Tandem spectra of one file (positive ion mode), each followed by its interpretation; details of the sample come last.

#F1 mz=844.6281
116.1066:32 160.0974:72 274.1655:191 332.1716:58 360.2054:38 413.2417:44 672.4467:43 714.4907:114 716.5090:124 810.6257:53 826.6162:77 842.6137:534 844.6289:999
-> Unknown. RT = 20.4 min

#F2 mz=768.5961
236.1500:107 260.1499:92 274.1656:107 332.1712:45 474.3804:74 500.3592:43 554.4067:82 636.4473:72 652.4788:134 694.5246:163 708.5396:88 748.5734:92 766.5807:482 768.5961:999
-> Not annotated. RT = 19.9 min

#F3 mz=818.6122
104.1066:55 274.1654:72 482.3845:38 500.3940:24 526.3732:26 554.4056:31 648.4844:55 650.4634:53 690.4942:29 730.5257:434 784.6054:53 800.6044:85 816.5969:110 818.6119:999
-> Unknown. RT = 20.2 min

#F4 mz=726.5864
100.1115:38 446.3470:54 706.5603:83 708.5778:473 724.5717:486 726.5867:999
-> Ion C42H80NO8+; neutral C42H79NO8, RDBE 4; structure open. RT = 20.1 min.
Peak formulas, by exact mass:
726.5867: C42H80NO8+ precursor
708.5778: C42H78NO7+ loss of H2O
446.3470: C24H48NO6+
100.1115: C6H14N+

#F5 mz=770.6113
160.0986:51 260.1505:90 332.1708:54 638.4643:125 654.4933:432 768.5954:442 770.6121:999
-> No annotation. RT = 20.5 min

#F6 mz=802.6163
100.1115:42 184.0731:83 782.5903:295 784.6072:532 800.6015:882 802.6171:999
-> Not annotated. RT = 20.2 min

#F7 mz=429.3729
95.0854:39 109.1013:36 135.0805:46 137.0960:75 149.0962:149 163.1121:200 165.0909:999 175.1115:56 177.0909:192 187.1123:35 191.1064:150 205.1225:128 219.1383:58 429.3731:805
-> The ion is C29H49O2+. Class: Prenol lipids. Confidence 0.98. RT = 20.3 min.
Peak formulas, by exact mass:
429.3731: C29H49O2+ precursor
219.1383: C14H19O2+
205.1225: C13H17O2+
191.1064: C12H15O2+
177.0909: C11H13O2+
175.1115: C12H15O+
165.0909: C10H13O2+
163.1121: C11H15O+
149.0962: C10H13O+
137.0960: C9H13O+
135.0805: C9H11O+

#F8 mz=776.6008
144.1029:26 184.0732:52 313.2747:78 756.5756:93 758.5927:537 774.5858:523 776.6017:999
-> No confident match or formula. RT = 20.1 min

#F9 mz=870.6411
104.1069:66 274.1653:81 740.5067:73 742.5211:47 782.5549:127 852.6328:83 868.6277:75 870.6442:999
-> Unassigned. RT = 20.4 min

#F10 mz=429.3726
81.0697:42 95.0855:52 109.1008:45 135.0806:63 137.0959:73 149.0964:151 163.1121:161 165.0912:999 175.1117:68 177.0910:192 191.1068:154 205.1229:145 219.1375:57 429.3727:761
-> The ion is C29H49O2+. Class: Prenol lipids. Confidence 0.96. RT = 20.4 min.
Peak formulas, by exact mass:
429.3727: C29H49O2+ precursor
219.1375: C14H19O2+
205.1229: C13H17O2+
191.1068: C12H15O2+
177.0910: C11H13O2+
175.1117: C12H15O+
165.0912: C10H13O2+
163.1121: C11H15O+
149.0964: C10H13O+
137.0959: C9H13O+
135.0806: C9H11O+
109.1008: C8H13+
95.0855: C7H11+
81.0697: C6H9+

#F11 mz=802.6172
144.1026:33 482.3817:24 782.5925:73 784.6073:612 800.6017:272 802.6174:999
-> No annotation. RT = 20.2 min

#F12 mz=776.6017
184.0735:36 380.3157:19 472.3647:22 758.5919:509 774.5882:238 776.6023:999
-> No confident match or formula. RT = 20.2 min

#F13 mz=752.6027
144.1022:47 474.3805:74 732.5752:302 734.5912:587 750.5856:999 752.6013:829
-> No annotation. RT = 20.3 min

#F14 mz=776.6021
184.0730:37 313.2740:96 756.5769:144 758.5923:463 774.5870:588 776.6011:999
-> Not annotated. RT = 20.1 min

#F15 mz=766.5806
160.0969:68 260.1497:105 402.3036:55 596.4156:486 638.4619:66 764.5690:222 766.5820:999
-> No annotation. RT = 20.3 min

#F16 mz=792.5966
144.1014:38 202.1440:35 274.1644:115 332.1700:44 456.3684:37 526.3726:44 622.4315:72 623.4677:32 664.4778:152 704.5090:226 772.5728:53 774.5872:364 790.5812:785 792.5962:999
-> Not annotated. RT = 19.9 min

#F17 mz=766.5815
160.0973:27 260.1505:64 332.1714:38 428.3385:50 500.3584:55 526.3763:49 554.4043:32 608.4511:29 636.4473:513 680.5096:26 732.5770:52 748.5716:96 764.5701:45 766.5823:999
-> Unknown. RT = 20.0 min

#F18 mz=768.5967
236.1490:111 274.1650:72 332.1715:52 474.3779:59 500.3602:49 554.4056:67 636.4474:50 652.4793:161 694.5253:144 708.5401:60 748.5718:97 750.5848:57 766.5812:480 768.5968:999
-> Not annotated. RT = 20.0 min

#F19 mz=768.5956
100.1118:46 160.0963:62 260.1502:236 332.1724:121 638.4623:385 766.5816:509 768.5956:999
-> No confident match or formula. RT = 20.5 min

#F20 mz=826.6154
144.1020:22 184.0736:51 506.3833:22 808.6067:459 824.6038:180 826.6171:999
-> Unassigned. RT = 20.3 min

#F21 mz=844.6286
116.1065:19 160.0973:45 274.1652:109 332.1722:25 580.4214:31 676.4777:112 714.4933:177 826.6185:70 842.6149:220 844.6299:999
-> Not annotated. RT = 20.5 min

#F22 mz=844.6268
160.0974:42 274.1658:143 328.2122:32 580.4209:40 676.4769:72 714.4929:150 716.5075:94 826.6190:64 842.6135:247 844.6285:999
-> No confident match or formula. RT = 20.5 min

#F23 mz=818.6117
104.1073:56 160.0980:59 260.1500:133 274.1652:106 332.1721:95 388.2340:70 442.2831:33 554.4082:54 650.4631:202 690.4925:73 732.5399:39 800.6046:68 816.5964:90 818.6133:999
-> No annotation. RT = 20.5 min

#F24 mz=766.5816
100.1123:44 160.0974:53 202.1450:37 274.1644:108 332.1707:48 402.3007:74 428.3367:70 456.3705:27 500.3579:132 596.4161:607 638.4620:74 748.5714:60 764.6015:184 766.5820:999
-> No annotation. RT = 20.3 min

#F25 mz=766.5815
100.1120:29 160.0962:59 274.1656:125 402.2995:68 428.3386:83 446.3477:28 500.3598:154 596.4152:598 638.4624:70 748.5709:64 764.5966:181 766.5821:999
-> No confident match or formula. RT = 20.3 min

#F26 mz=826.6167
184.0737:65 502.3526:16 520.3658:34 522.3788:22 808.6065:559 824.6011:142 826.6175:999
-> No annotation. RT = 20.3 min

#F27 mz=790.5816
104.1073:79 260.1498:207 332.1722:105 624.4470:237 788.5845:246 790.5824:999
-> Unassigned. RT = 20.5 min

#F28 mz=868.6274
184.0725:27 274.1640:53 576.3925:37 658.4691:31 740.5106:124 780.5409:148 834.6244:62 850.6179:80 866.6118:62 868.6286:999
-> No annotation. RT = 20.0 min

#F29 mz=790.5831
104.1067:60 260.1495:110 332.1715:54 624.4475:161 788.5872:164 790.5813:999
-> No annotation. RT = 20.5 min

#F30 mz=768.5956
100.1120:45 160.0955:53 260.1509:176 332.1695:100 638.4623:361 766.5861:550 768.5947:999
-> No annotation. RT = 20.5 min

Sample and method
Organism: Dictyota menstrualis
Mass spectrometer: impact II
Preparation in this study: Organic extracts (MeOH; BuOH and EtOAc fractions of Dichothrix) analyzed by LC-MS/MS on a Bruker impact II.
Project: Sea Urchin Feeding studies
